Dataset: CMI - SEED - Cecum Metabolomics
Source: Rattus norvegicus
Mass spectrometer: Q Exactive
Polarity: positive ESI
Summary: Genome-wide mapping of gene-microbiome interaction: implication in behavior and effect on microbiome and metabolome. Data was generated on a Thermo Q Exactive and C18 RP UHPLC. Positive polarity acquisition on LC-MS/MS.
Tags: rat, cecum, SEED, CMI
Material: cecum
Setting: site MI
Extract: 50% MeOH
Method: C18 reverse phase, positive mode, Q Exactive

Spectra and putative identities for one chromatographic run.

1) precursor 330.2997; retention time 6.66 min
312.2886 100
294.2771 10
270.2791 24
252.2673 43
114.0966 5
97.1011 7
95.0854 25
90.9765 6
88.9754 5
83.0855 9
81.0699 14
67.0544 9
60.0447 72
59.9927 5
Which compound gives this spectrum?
Likely formula C19H39NO3 ([M+H]+, ion C19H40NO3+). Class: Sphingolipids.
Peak assignments: 312.2886 C19H38NO2+ (loss of H2O); 270.2791 C17H36NO+ (loss of C2H4O2); 252.2673 C17H34N+ (loss of C2H6O3); 97.1011 C7H13+; 95.0854 C7H11+; 83.0855 C6H11+; 81.0699 C6H9+; 67.0544 C5H7+; 60.0447 C2H6NO+

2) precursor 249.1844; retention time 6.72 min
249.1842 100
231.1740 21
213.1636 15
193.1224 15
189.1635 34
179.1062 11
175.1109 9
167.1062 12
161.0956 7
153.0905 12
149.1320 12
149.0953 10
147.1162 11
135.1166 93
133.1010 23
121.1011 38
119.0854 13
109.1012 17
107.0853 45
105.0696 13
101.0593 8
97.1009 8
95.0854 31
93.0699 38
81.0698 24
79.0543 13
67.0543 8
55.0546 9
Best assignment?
The ion is C16H25O2+.
Peak assignments: 249.1842 precursor; 231.1740 C16H23O+ (loss of H2O); 213.1636 C16H21+ (loss of 2 H2O); 193.1224 C12H17O2+ (loss of C4H8); 189.1635 C14H21+ (loss of C2H4O2); 179.1062 C11H15O2+ (loss of C5H10); 175.1109 C12H15O+ (loss of C4H10O); 167.1062 C10H15O2+ (loss of C6H10); 161.0956 C11H13O+ (loss of C5H12O); 153.0905 C9H13O2+ (loss of C7H12); 149.1320 C11H17+; 149.0953 C10H13O+; 147.1162 C11H15+; 135.1166 C10H15+; 133.1010 C10H13+; 121.1011 C9H13+; 119.0854 C9H11+; 109.1012 C8H13+; 107.0853 C8H11+; 105.0696 C8H9+; 101.0593 C5H9O2+; 97.1009 C7H13+; 95.0854 C7H11+; 93.0699 C7H9+; 81.0698 C6H9+; 79.0543 C6H7+; 67.0543 C5H7+; 55.0546 C4H7+

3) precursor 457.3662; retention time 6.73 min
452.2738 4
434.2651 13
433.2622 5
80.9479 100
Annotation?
Not annotated.

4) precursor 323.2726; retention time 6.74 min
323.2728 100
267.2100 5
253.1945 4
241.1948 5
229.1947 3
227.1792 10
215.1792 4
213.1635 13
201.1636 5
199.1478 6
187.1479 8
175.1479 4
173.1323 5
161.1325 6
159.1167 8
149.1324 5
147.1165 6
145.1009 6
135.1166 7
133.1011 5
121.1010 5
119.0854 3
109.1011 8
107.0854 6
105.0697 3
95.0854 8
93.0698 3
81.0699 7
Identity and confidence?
The ion is C24H35+.
Peak assignments: 323.2728 precursor; 267.2100 C20H27+ (loss of C4H8); 253.1945 C19H25+ (loss of C5H10); 241.1948 C18H25+ (loss of C6H10); 229.1947 C17H25+ (loss of C7H10); 227.1792 C17H23+ (loss of C7H12); 215.1792 C16H23+; 213.1635 C16H21+; 201.1636 C15H21+; 199.1478 C15H19+; 187.1479 C14H19+; 175.1479 C13H19+; 173.1323 C13H17+; 161.1325 C12H17+; 159.1167 C12H15+; 149.1324 C11H17+; 147.1165 C11H15+; 145.1009 C11H13+; 135.1166 C10H15+; 133.1011 C10H13+; 121.1010 C9H13+; 119.0854 C9H11+; 109.1011 C8H13+; 107.0854 C8H11+; 105.0697 C8H9+; 95.0854 C7H11+; 93.0698 C7H9+; 81.0699 C6H9+

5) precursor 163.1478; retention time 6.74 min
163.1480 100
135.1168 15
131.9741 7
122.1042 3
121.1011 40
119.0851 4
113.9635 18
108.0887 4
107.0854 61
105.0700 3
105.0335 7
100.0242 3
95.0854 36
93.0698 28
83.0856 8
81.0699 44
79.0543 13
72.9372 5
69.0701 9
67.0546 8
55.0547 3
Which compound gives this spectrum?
The ion is C12H19+.
Peak assignments: 163.1480 precursor; 135.1168 C10H15+ (loss of C2H4); 121.1011 C9H13+ (loss of C3H6); 119.0851 C9H11+ (loss of C3H8); 107.0854 C8H11+ (loss of C4H8); 105.0700 C8H9+ (loss of C4H10); 95.0854 C7H11+ (loss of C5H8); 93.0698 C7H9+ (loss of C5H10); 83.0856 C6H11+ (loss of C6H8); 81.0699 C6H9+ (loss of C6H10); 79.0543 C6H7+ (loss of C6H12); 69.0701 C5H9+ (loss of C7H10); 67.0546 C5H7+ (loss of C7H12); 55.0547 C4H7+

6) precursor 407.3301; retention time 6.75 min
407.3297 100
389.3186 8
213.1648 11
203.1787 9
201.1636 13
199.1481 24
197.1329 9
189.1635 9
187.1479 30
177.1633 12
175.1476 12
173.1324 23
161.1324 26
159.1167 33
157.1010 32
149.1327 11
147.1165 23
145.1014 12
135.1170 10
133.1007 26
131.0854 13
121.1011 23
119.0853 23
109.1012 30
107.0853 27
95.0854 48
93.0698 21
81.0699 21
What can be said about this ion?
The ion is C29H43O+. Class: Prenol lipids.
Peak assignments: 407.3297 precursor; 389.3186 C29H41+ (loss of H2O); 203.1787 C15H23+; 201.1636 C15H21+; 199.1481 C15H19+; 197.1329 C15H17+; 189.1635 C14H21+; 187.1479 C14H19+; 177.1633 C13H21+; 175.1476 C13H19+; 173.1324 C13H17+; 161.1324 C12H17+; 159.1167 C12H15+; 157.1010 C12H13+; 149.1327 C11H17+; 147.1165 C11H15+; 145.1014 C11H13+; 135.1170 C10H15+; 133.1007 C10H13+; 131.0854 C10H11+; 121.1011 C9H13+; 119.0853 C9H11+; 109.1012 C8H13+; 107.0853 C8H11+; 95.0854 C7H11+; 93.0698 C7H9+; 81.0699 C6H9+

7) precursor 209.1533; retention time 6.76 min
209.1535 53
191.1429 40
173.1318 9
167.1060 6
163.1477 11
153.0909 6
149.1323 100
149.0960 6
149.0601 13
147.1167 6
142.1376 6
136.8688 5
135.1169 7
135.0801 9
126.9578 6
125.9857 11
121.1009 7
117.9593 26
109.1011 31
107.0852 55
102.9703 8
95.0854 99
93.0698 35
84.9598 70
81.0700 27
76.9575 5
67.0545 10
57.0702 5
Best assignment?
The ion is C13H21O2+.
Peak assignments: 209.1535 precursor; 191.1429 C13H19O+ (loss of H2O); 173.1318 C13H17+ (loss of 2 H2O); 167.1060 C10H15O2+ (loss of C3H6); 163.1477 C12H19+ (loss of CH2O2); 153.0909 C9H13O2+ (loss of C4H8); 149.1323 C11H17+ (loss of C2H4O2); 149.0960 C10H13O+ (loss of C3H8O); 147.1167 C11H15+ (loss of C2H6O2); 135.1169 C10H15+ (loss of C3H6O2); 135.0801 C9H11O+ (loss of C4H10O); 121.1009 C9H13+ (loss of C4H8O2); 109.1011 C8H13+; 107.0852 C8H11+; 95.0854 C7H11+; 93.0698 C7H9+; 81.0700 C6H9+; 67.0545 C5H7+; 57.0702 C4H9+

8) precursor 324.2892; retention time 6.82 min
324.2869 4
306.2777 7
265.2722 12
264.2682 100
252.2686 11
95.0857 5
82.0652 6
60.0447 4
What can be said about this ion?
C20H39NO3, seen as [M+H-H2O]+: Cer 18:1;O2/2:0. Double-bond positions are not determined. Belongs to ceramide.
Peak assignments: 324.2869 precursor; 306.2777 C20H36NO+ (loss of H2O); 264.2682 C18H34N+ (loss of C2H4O2); 252.2686 C17H34N+ (loss of C3H4O2); 95.0857 C7H11+; 60.0447 C2H6NO+
